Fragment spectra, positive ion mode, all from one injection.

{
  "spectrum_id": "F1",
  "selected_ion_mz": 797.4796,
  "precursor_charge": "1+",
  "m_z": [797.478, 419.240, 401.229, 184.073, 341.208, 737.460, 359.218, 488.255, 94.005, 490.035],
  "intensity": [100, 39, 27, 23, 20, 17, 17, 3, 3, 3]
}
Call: No confident match or formula. Elutes at 8.3 min.

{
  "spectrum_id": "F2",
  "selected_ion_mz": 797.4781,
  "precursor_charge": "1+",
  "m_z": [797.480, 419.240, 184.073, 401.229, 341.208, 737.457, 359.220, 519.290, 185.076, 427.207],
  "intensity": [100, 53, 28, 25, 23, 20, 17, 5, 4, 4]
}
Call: Unassigned. Elutes at 8.3 min.

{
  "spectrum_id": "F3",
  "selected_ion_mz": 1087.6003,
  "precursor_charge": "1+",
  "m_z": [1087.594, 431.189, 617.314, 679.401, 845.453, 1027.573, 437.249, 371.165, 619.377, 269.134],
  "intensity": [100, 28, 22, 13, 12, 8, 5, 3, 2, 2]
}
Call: Not annotated. Elutes at 8.3 min.

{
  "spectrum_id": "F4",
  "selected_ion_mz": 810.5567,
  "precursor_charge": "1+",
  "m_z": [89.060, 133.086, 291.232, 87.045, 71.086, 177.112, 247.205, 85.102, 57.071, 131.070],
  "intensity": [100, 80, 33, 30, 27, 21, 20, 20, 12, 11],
  "assignment": ["C4H9O2+", "C6H13O3+", "C19H31O2+", "C4H7O2+", "C5H11+", "C8H17O4+", "C17H27O+", "C6H13+", "C4H9+", "C6H11O3+"]
}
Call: Likely formula C41H76O14 ([M+NH4]+, ion C41H80NO14+). Elutes at 8.4 min.
Possible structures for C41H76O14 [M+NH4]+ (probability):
  CCCCCCCCCc1ccc(OCCOCCOCCOCCOCCOCCOCCOCCOCCOCCOCCOCCOCCO)cc1, p=0.46
  CCCCCCC(C)(C)c1ccc(OCCOCCOCCOCCOCCOCCOCCOCCOCCOCCOCCOCCOCCO)cc1, p=0.07
  CCC(C)CCC(CC)c1ccc(OCCOCCOCCOCCOCCOCCOCCOCCOCCOCCOCCOCCOCCO)cc1, p=0.05
  CCCCCC(C)(CC)c1ccc(OCCOCCOCCOCCOCCOCCOCCOCCOCCOCCOCCOCCOCCO)cc1, p=0.04
  none of these, p=0.38

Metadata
Organism or sample type: Theobroma cacao
Mass spectrometer: Orbitrap Fusion
Study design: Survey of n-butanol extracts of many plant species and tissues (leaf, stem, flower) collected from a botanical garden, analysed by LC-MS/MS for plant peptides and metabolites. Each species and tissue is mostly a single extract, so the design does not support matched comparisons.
Material: stem
Setting: botanical garden, adult live plants
Project: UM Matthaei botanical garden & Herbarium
Tags: Plant peptides
